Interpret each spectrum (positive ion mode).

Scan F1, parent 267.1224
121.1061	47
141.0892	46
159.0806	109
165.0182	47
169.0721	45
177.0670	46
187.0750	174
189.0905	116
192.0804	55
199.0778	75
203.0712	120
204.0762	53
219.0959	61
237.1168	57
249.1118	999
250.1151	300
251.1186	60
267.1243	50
Composition C14H19O5+; not identified further. Possibly formed in the source. Eluted at 2.8 min.
Peak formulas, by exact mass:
- 159.0806: C11H11O+ (C3H8O4 lost)
- 165.0182: C8H5O4+ (C6H14O lost)
- 187.0750: C12H11O2+ (C2H8O3 lost)
- 189.0905: C12H13O2+ (C2H6O3 lost)
- 203.0712: C12H11O3+ (C2H8O2 lost)
- 249.1118: C14H17O4+ (H2O lost)
- 267.1243: precursor

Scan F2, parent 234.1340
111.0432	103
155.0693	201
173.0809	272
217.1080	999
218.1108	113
Composition C10H20NO5+; not identified further. Eluted at 2.9 min.
Peak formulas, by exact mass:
- 111.0432: C6H7O2+ (C4H13NO3 lost)
- 155.0693: C8H11O3+ (C2H9NO2 lost)
- 173.0809: C8H13O4+ (C2H7NO lost)
- 217.1080: C10H17O5+ (NH3 lost)

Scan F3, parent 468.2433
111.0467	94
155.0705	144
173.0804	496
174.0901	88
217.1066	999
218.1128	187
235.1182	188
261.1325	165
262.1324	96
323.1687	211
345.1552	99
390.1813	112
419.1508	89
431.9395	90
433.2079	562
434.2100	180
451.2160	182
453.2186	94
Likely formula C20H34O11 ([M+NH4]+, ion C20H38NO11+). Eluted at 3.6 min.
Peak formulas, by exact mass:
- 155.0705: C8H11O3+
- 173.0804: C8H13O4+
- 174.0901: C11H12NO+
- 217.1066: C10H17O5+
- 235.1182: C10H19O6+
- 261.1325: C12H21O6+
- 323.1687: C14H27O8+ (C6H11NO3 lost)
- 433.2079: C20H33O10+ (H2O + NH3 lost)
- 451.2160: C20H35O11+ (NH3 lost)
Chance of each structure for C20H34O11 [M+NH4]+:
- O=C(O)CCCCC(=O)OCCOCCOC(=O)CCCCC(=O)OCCOCCO (in silico) 6%
- O=C(O)CCCCC(=O)OCCOCCOCCOCCOC(=O)CCCCC(=O)O 4%
- something else 90%

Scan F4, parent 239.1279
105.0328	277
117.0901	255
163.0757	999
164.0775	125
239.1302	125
Likely formula C13H18O4 ([M+H]+, ion C13H19O4+). Eluted at 4.2 min.
Peak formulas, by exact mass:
- 105.0328: C7H5O+ (C6H14O3 lost)
- 117.0901: C6H13O2+ (C7H6O2 lost)
- 163.0757: C10H11O2+ (C3H8O2 lost)
- 239.1302: precursor
Chance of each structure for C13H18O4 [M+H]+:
- 1-(2-hydroxypropoxy)propan-2-yl benzoate, CC(O)COCC(C)OC(=O)c1ccccc1 30%
- 3-(3-hydroxypropoxy)propyl benzoate, O=C(OCCCOCCCO)c1ccccc1 12%
- 2-(2-hydroxypropoxy)propyl benzoate, CC(O)COC(C)COC(=O)c1ccccc1 6%
- 1-(1-hydroxypropan-2-yloxy)propan-2-yl benzoate, CC(CO)OCC(C)OC(=O)c1ccccc1 6%
- 2-(1-hydroxypropan-2-yloxy)propyl benzoate, CC(CO)OC(C)COC(=O)c1ccccc1 3%
- something else 43%

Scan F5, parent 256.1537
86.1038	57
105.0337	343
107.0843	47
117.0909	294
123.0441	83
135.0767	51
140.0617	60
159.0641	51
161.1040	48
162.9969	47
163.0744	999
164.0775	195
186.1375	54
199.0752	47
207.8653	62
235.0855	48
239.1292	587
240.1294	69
Composition C13H22NO4+; not identified further. Class: Benzene and substituted derivatives. Eluted at 4.2 min.
Peak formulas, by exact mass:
- 105.0337: C7H5O+ (C6H17NO3 lost)
- 107.0843: C8H11+ (C5H11NO4 lost)
- 117.0909: C6H13O2+ (C7H9NO2 lost)
- 123.0441: C7H7O2+ (C6H15NO2 lost)
- 159.0641: C7H11O4+ (C6H11N lost)
- 163.0744: C10H11O2+ (C3H11NO2 lost)
- 239.1292: C13H19O4+ (NH3 lost)

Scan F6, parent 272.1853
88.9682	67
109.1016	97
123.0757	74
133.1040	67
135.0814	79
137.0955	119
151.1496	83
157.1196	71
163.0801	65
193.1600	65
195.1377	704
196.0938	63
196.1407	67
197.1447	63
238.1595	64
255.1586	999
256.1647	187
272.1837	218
Likely formula C14H22O4 ([M+NH4]+, ion C14H26NO4+). Eluted at 4.6 min.
Peak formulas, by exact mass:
- 109.1016: C8H13+ (C6H13NO4 lost)
- 135.0814: C9H11O+ (C5H15NO3 lost)
- 137.0955: C9H13O+ (C5H13NO3 lost)
- 193.1600: C13H21O+ (CH5NO3 lost)
- 195.1377: C12H19O2+ (C2H7NO2 lost)
- 255.1586: C14H23O4+ (NH3 lost)
- 272.1837: precursor
Chance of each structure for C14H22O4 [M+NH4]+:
- CCC1(C(C)C)OC(=O)C(=C(C)OC(C)=O)C1C 16%
- CC(C)(C)CC(C)(C)C1=CC(=O)OC1CC(=O)O 6%
- CCC1(CC)OC(=O)C(=C(C)OC(C)=O)C1(C)C 5%
- something else 73%

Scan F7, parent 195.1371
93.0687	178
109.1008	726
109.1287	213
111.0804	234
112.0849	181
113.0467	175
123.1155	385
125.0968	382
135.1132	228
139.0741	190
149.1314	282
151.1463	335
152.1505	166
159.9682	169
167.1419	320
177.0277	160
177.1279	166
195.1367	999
Composition C12H19O2+; not identified further. Eluted at 5.1 min.
Peak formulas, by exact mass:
- 93.0687: C7H9+ (C5H10O2 lost)
- 109.1008: C8H13+ (C4H6O2 lost)
- 111.0804: C7H11O+ (C5H8O lost)
- 123.1155: C9H15+ (C3H4O2 lost)
- 125.0968: C8H13O+ (C4H6O lost)
- 139.0741: C8H11O2+ (C4H8 lost)
- 149.1314: C11H17+ (CH2O2 lost)
- 167.1419: C11H19O+ (CO lost)
- 177.1279: C12H17O+ (H2O lost)
- 195.1367: precursor

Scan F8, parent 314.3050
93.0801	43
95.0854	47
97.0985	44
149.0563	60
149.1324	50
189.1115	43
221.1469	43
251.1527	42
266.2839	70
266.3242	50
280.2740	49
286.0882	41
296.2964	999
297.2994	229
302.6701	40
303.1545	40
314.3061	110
Likely formula C19H39NO2 ([M+H]+, ion C19H40NO2+). Eluted at 6.0 min.
Peak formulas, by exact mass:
- 95.0854: C7H11+
- 149.1324: C11H17+ (C8H23NO2 lost)
- 266.2839: C18H36N+ (CH4O2 lost)
- 296.2964: C19H38NO+ (H2O lost)
- 314.3061: precursor

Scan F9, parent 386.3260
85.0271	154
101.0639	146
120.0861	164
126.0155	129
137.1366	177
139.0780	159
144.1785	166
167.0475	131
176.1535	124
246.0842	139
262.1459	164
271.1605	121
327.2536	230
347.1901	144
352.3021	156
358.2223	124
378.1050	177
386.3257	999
acylcarnitine; CAR 15:0; C22H43NO4; [M+H]+. Eluted at 6.1 min.
Peak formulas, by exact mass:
- 85.0271: C4H5O2+
- 327.2536: C19H35O4+ (C3H9N lost)
- 386.3257: precursor

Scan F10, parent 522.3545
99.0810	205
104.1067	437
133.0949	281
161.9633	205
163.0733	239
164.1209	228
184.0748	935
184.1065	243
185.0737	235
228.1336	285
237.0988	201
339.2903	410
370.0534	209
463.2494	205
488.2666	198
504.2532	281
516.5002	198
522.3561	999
lysophosphatidylcholine; LPC 18:1; C26H52NO7P; [M+H]+. Eluted at 6.2 min.
Peak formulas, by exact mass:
- 99.0810: C6H11O+
- 104.1067: C5H14NO+
- 184.0748: C12H10NO+
- 237.0988: C12H15NO4+•
- 339.2903: C21H39O3+ (C5H14NO4P lost)
- 522.3561: precursor

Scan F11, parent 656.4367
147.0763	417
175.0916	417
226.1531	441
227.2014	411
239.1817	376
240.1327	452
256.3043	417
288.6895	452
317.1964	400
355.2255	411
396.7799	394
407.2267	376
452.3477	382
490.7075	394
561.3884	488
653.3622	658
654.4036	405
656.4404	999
No annotation. Eluted at 6.5 min.

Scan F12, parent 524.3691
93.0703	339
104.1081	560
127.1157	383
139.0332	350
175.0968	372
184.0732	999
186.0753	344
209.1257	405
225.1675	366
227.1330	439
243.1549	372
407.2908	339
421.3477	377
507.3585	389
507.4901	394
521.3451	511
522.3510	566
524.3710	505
[M+H]+ of LPC 18:0, C26H54NO7P (rule-based lipid annotation). Eluted at 6.7 min.
Peak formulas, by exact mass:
- 93.0703: C7H9+
- 104.1081: C5H14NO+
- 175.0968: C8H15O4+
- 184.0732: C5H15NO4P+
- 186.0753: C8H12NO4+
- 407.2908: C21H44O5P+ (C5H11NO2 lost)
- 524.3710: precursor

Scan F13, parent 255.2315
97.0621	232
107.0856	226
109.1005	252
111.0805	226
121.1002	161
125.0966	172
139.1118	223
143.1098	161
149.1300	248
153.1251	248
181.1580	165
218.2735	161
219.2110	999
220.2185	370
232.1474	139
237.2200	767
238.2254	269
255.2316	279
Composition C16H31O2+; not identified further. Eluted at 7.4 min.
Peak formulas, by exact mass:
- 107.0856: C8H11+ (C8H20O2 lost)
- 109.1005: C8H13+ (C8H18O2 lost)
- 111.0805: C7H11O+ (C9H20O lost)
- 121.1002: C9H13+ (C7H18O2 lost)
- 125.0966: C8H13O+ (C8H18O lost)
- 139.1118: C9H15O+ (C7H16O lost)
- 181.1580: C12H21O+ (C4H10O lost)
- 219.2110: C16H27+ (2 H2O lost)
- 237.2200: C16H29O+ (H2O lost)
- 255.2316: precursor

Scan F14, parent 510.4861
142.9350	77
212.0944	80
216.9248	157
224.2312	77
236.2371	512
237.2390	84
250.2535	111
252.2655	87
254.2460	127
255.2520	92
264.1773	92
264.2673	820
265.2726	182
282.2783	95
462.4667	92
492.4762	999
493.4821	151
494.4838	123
Fragments are those of a ceramide. Mass fits Cer 32:1;O2, C32H63NO3, as [M+H]+. Eluted at 9.8 min.
Peak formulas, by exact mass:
- 236.2371: C16H30N+
- 250.2535: C17H32N+
- 254.2460: C16H32NO+
- 264.2673: C18H34N+
- 282.2783: C18H36NO+
- 462.4667: C31H60NO+ (CH4O2 lost)
- 492.4762: C32H62NO2+ (H2O lost)

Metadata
Organism listed for the study: Homo sapiens
Mass spectrometer: maXis
Preparation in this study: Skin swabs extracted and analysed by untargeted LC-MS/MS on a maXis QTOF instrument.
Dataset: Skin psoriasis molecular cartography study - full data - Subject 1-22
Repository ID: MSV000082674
